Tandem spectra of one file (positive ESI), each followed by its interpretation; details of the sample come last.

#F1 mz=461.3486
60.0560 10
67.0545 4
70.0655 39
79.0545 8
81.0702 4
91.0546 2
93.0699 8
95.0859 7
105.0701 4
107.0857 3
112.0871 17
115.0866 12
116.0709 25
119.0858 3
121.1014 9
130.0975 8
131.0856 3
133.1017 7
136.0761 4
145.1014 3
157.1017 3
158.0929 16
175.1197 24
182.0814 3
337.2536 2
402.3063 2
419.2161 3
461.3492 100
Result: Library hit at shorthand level: FA 20:4 amide of arginine | C26H44N4O3 | [M+H]+. The chain is known only by its carbons and double bonds. tR 352 s.
Peak assignments: 461.3492 = C26H45N4O3+ (precursor); 175.1197 = C6H15N4O2+; 158.0929 = C6H12N3O2+; 145.1014 = C11H13+; 133.1017 = C10H13+; 131.0856 = C10H11+; 130.0975 = C5H12N3O+; 121.1014 = C9H13+; 119.0858 = C9H11+; 116.0709 = C5H10NO2+; 115.0866 = C5H11N2O+; 112.0871 = C5H10N3+; 107.0857 = C8H11+; 105.0701 = C8H9+; 95.0859 = C7H11+; 93.0699 = C7H9+; 91.0546 = C7H7+; 81.0702 = C6H9+; 79.0545 = C6H7+; 70.0655 = C4H8N+; 67.0545 = C5H7+

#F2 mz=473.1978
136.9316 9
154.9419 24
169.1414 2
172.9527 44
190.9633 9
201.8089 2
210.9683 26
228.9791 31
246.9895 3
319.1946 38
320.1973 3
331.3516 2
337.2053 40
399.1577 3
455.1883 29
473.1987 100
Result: Unknown. tR 353 s.

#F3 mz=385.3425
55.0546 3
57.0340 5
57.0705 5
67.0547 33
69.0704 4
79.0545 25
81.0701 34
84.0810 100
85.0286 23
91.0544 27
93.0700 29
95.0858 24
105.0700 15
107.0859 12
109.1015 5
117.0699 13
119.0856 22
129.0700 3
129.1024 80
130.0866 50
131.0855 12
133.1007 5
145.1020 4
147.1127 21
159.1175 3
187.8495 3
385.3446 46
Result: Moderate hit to Lys-C16:0, CCCCCCCCCCCCCCCC(=O)NC(CCCCN)C(=O)O; C22H44N2O3 as [M+H]+. The formula is firmer than the structure. Ambiguous: CCCCCCCCCCCCCCCC(=O)NCCCCC(N)C(=O)O fits too. tR 354 s.
Peak assignments: 385.3446 = C22H45N2O3+ (precursor); 147.1127 = C6H15N2O2+; 130.0866 = C6H12NO2+; 109.1015 = C8H13+; 95.0858 = C7H11+; 84.0810 = C5H10N+; 81.0701 = C6H9+; 69.0704 = C5H9+; 67.0547 = C5H7+; 57.0705 = C4H9+

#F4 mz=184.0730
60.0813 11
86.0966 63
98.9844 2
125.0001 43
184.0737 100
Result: Composition C5H15NO4P+; not identified further. Estimated probability 1.00. tR 355 s.
Peak assignments: 184.0737 = C5H15NO4P+ (precursor); 125.0001 = C2H6O4P+ (loss of C3H9N); 86.0966 = C5H12N+ (loss of H3PO4); 60.0813 = C3H10N+

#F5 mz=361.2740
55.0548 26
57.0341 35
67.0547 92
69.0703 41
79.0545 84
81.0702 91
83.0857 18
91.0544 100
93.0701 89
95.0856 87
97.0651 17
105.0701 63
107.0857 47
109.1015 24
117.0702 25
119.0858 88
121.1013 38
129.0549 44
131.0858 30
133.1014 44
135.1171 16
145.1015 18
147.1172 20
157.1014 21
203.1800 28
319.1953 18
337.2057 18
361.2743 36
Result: Composition C23H37O3+; not identified further. Estimated probability 1.00. tR 355 s.
Peak assignments: 361.2743 = C23H37O3+ (precursor); 203.1800 = C15H23+; 157.1014 = C12H13+; 147.1172 = C11H15+; 145.1015 = C11H13+; 135.1171 = C10H15+; 133.1014 = C10H13+; 131.0858 = C10H11+; 129.0549 = C6H9O3+; 121.1013 = C9H13+; 119.0858 = C9H11+; 117.0702 = C9H9+; 109.1015 = C8H13+; 107.0857 = C8H11+; 105.0701 = C8H9+; 97.0651 = C6H9O+; 95.0856 = C7H11+; 93.0701 = C7H9+; 91.0544 = C7H7+; 83.0857 = C6H11+; 81.0702 = C6H9+; 79.0545 = C6H7+; 69.0703 = C5H9+; 67.0547 = C5H7+; 57.0341 = C3H5O+; 55.0548 = C4H7+

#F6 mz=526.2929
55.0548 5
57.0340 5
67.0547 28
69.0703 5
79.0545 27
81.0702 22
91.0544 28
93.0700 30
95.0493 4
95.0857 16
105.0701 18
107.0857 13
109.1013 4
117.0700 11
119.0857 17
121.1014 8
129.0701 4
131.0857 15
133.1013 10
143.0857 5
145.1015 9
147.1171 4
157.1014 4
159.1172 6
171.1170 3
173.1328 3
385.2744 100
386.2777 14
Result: lysophosphatidylethanolamine; LPE 22:6; C27H44NO7P; [M+H]+. Double-bond position and branching are not determined. tR 356 s.
Peak assignments: 385.2744 = C25H37O3+; 159.1172 = C12H15+; 147.1171 = C11H15+; 145.1015 = C11H13+; 143.0857 = C11H11+; 133.1013 = C10H13+; 131.0857 = C10H11+; 129.0701 = C10H9+; 121.1014 = C9H13+; 119.0857 = C9H11+; 117.0700 = C9H9+; 109.1013 = C8H13+; 107.0857 = C8H11+; 105.0701 = C8H9+; 95.0857 = C7H11+; 93.0700 = C7H9+; 91.0544 = C7H7+; 81.0702 = C6H9+; 79.0545 = C6H7+; 69.0703 = C5H9+; 67.0547 = C5H7+; 57.0340 = C3H5O+; 55.0548 = C4H7+

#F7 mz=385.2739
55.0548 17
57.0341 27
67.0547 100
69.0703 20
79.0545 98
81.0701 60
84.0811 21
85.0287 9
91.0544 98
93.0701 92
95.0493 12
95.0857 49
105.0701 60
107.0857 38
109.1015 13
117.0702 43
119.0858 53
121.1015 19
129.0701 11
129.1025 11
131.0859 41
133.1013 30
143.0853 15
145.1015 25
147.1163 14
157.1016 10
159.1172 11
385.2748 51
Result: Precursor ion composition C25H37O3+; no structure assigned. Co-elutes with F6, which gives this ion as a fragment: possibly formed in the source. tR 356 s.
Peak assignments: 385.2748 = C25H37O3+ (precursor); 159.1172 = C12H15+; 157.1016 = C12H13+; 147.1163 = C11H15+; 145.1015 = C11H13+; 143.0853 = C11H11+; 133.1013 = C10H13+; 131.0859 = C10H11+; 129.0701 = C10H9+; 121.1015 = C9H13+; 119.0858 = C9H11+; 117.0702 = C9H9+; 109.1015 = C8H13+; 107.0857 = C8H11+; 105.0701 = C8H9+; 95.0857 = C7H11+; 95.0493 = C6H7O+; 93.0701 = C7H9+; 91.0544 = C7H7+; 85.0287 = C4H5O2+; 81.0701 = C6H9+; 79.0545 = C6H7+; 69.0703 = C5H9+; 67.0547 = C5H7+; 57.0341 = C3H5O+; 55.0548 = C4H7+

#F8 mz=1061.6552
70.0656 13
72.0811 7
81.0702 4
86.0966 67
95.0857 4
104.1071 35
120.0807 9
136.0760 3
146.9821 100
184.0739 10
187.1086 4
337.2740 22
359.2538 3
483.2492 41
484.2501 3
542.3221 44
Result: Composition C52H100N2NaO14P2+; not identified further. Estimated probability 0.90. tR 356 s.
Peak assignments: 187.1086 = C8H15N2O3+; 146.9821 = C2H5NaO4P+; 120.0807 = C8H10N+; 104.1071 = C5H14NO+; 95.0857 = C7H11+; 86.0966 = C5H12N+; 81.0702 = C6H9+; 72.0811 = C4H10N+; 70.0656 = C4H8N+

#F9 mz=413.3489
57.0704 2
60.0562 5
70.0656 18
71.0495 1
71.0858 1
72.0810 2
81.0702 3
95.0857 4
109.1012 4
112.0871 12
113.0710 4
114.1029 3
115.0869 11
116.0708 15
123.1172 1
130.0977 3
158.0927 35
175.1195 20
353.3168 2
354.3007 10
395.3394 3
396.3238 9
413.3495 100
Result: Neutral formula C22H44N4O3 ([M+H]+); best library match C16:0 N-Acyl Arginine, SMILES CCCCCCCCCCCCCCCC(=O)NC(CCCNC(=N)N)C(=O)O. The spectrum does not place double bonds or branches. tR 359 s.
Peak assignments: 413.3495 = C22H45N4O3+ (precursor); 396.3238 = C22H42N3O3+ (loss of NH3); 395.3394 = C22H43N4O2+ (loss of H2O); 354.3007 = C21H40NO3+ (loss of CH5N3); 353.3168 = C21H41N2O2+ (loss of CH4N2O); 175.1195 = C6H15N4O2+; 158.0927 = C6H12N3O2+; 130.0977 = C5H12N3O+; 123.1172 = C9H15+; 116.0708 = C5H10NO2+; 115.0869 = C5H11N2O+; 114.1029 = C5H12N3+; 113.0710 = C5H9N2O+; 112.0871 = C5H10N3+; 109.1012 = C8H13+; 95.0857 = C7H11+; 81.0702 = C6H9+; 72.0810 = C4H10N+; 71.0858 = C5H11+; 71.0495 = C4H7O+; 70.0656 = C4H8N+; 57.0704 = C4H9+

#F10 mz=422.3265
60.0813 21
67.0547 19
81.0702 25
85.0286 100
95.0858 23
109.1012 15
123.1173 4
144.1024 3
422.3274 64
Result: Composition C25H44NO4+; not identified further. Likely class: Fatty Acyls. Estimated probability 1.00. tR 360 s.
Peak assignments: 422.3274 = C25H44NO4+ (precursor); 109.1012 = C8H13+; 95.0858 = C7H11+; 85.0286 = C4H5O2+; 81.0702 = C6H9+; 67.0547 = C5H7+; 60.0813 = C3H10N+

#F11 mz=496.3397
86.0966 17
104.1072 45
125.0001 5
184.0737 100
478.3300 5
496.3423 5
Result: Level 3: LPC 16:0 | C24H50NO7P | [M+H]+. tR 363 s.
Peak assignments: 496.3423 = C24H51NO7P+ (precursor); 478.3300 = C24H49NO6P+ (loss of H2O); 184.0737 = C5H15NO4P+; 125.0001 = C2H6O4P+; 104.1072 = C5H14NO+; 86.0966 = C5H12N+

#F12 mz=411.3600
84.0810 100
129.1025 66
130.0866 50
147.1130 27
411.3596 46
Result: Ion C24H47N2O3+, likely [M+H]+ of C24H46N2O3; structure open. Estimated probability 1.00. tR 363 s.
Peak assignments: 411.3596 = C24H47N2O3+ (precursor); 147.1130 = C6H15N2O2+; 130.0866 = C6H12NO2+; 84.0810 = C5H10N+

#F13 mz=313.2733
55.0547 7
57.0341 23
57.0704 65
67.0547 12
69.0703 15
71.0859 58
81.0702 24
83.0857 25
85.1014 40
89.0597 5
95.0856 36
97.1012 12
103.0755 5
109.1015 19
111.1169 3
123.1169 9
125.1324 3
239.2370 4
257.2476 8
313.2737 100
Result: Composition C19H37O3+; not identified further. Likely class: Glycerolipids. Possibly formed in the source. Estimated probability 1.00. tR 364 s.
Peak assignments: 313.2737 = C19H37O3+ (precursor); 257.2476 = C16H33O2+ (loss of C3H4O); 239.2370 = C16H31O+ (loss of C3H6O2); 125.1324 = C9H17+; 123.1169 = C9H15+; 111.1169 = C8H15+; 109.1015 = C8H13+; 103.0755 = C5H11O2+; 97.1012 = C7H13+; 95.0856 = C7H11+; 85.1014 = C6H13+; 83.0857 = C6H11+; 81.0702 = C6H9+; 71.0859 = C5H11+; 69.0703 = C5H9+; 67.0547 = C5H7+; 57.0704 = C4H9+; 57.0341 = C3H5O+; 55.0547 = C4H7+

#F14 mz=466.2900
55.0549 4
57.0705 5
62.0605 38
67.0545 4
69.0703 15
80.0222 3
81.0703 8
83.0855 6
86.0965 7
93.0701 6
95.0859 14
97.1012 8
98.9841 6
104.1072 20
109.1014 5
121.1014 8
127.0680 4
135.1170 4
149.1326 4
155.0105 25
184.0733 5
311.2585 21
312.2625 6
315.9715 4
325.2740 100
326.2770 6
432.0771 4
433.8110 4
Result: Composition C22H45NO7P+; not identified further. Estimated probability 1.00. tR 364 s.
Peak assignments: 325.2740 = C20H37O3+; 311.2585 = C19H35O3+; 184.0733 = C5H15NO4P+; 155.0105 = C3H8O5P+; 121.1014 = C9H13+; 109.1014 = C8H13+; 104.1072 = C5H14NO+; 98.9841 = H4O4P+; 97.1012 = C7H13+; 95.0859 = C7H11+; 93.0701 = C7H9+; 86.0965 = C5H12N+; 83.0855 = C6H11+; 81.0703 = C6H9+; 69.0703 = C5H9+; 62.0605 = C2H8NO+; 57.0705 = C4H9+; 55.0549 = C4H7+

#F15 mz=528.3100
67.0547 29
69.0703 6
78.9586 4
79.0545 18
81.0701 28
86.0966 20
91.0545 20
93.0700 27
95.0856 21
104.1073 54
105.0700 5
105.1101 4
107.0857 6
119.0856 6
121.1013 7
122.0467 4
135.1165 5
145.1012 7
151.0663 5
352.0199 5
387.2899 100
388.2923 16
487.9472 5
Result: Fragments are those of a lysophosphatidylethanolamine. Mass fits LPE 22:5, C27H46NO7P, as [M+H]+. tR 364 s.
Peak assignments: 387.2899 = C25H39O3+; 145.1012 = C11H13+; 135.1165 = C10H15+; 121.1013 = C9H13+; 119.0856 = C9H11+; 107.0857 = C8H11+; 105.0700 = C8H9+; 95.0856 = C7H11+; 93.0700 = C7H9+; 91.0545 = C7H7+; 81.0701 = C6H9+; 79.0545 = C6H7+; 69.0703 = C5H9+; 67.0547 = C5H7+

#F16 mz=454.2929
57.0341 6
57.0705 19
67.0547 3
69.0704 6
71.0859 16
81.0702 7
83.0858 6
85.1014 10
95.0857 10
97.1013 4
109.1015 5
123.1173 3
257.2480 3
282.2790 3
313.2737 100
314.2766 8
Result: lysophosphatidylethanolamine; LPE 16:0; C21H44NO7P; [M+H]+. tR 365 s.
Peak assignments: 313.2737 = C19H37O3+; 109.1015 = C8H13+; 97.1013 = C7H13+; 95.0857 = C7H11+; 85.1014 = C6H13+; 83.0858 = C6H11+; 81.0702 = C6H9+; 71.0859 = C5H11+; 69.0704 = C5H9+; 57.0705 = C4H9+; 57.0341 = C3H5O+

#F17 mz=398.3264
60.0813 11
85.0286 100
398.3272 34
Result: Composition C23H44NO4+; not identified further. Estimated probability 1.00. tR 366 s.
Peak assignments: 398.3272 = C23H44NO4+ (precursor); 85.0286 = C4H5O2+; 60.0813 = C3H10N+

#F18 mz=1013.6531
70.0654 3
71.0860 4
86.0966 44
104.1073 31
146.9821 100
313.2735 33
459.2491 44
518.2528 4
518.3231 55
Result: Composition C48H100N2NaO14P2+; not identified further. Likely class: Glycerophospholipids. Estimated probability 0.99. tR 367 s.
Peak assignments: 146.9821 = C2H5NaO4P+; 104.1073 = C5H14NO+; 86.0966 = C5H12N+

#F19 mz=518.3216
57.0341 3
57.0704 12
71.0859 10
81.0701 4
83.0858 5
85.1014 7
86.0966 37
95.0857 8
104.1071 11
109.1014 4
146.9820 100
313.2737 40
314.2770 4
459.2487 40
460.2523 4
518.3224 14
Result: C24H50NO7P, [M+Na]+: LPC 16:0 or an isomer (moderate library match). May be an in-source fragment of F18. tR 368 s.
Peak assignments: 518.3224 = C24H50NNaO7P+ (precursor); 459.2487 = C21H41NaO7P+ (loss of C3H9N); 313.2737 = C19H37O3+; 146.9820 = C2H5NaO4P+; 109.1014 = C8H13+; 104.1071 = C5H14NO+; 95.0857 = C7H11+; 86.0966 = C5H12N+; 85.1014 = C6H13+; 83.0858 = C6H11+; 81.0701 = C6H9+; 71.0859 = C5H11+; 57.0704 = C4H9+; 57.0341 = C3H5O+

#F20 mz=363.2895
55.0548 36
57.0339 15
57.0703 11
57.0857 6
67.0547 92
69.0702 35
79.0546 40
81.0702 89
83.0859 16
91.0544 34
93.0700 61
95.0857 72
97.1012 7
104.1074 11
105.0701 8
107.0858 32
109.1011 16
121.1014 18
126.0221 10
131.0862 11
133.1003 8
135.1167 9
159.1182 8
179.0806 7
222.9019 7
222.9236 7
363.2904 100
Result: Composition C23H39O3+; not identified further. Estimated probability 1.00. tR 368 s.
Peak assignments: 363.2904 = C23H39O3+ (precursor); 135.1167 = C10H15+; 131.0862 = C10H11+; 121.1014 = C9H13+; 109.1011 = C8H13+; 107.0858 = C8H11+; 105.0701 = C8H9+; 97.1012 = C7H13+; 95.0857 = C7H11+; 93.0700 = C7H9+; 91.0544 = C7H7+; 83.0859 = C6H11+; 81.0702 = C6H9+; 79.0546 = C6H7+; 69.0702 = C5H9+; 67.0547 = C5H7+; 57.0703 = C4H9+; 57.0339 = C3H5O+; 55.0548 = C4H7+

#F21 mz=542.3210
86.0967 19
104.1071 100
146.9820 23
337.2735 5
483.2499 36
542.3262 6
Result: Ion C26H50NNaO7P+, likely [M+Na]+ of C26H50NO7P; structure open. Estimated probability 0.99. tR 371 s.
Peak assignments: 542.3262 = C26H50NNaO7P+ (precursor); 483.2499 = C23H41NaO7P+ (loss of C3H9N); 337.2735 = C21H37O3+; 146.9820 = C2H5NaO4P+; 104.1071 = C5H14NO+; 86.0967 = C5H12N+

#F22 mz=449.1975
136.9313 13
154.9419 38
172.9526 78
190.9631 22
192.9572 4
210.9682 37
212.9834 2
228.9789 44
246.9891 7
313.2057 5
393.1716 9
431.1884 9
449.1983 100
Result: Unassigned. tR 371 s.

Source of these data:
Source: Mus musculus
MS platform: Q Exactive
Preparation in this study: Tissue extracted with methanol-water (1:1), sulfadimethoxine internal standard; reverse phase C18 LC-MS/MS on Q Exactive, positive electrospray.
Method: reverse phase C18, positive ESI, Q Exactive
Extract: methanol-water (1:1)
Title: ABX 3D Mouse Plates 1-16
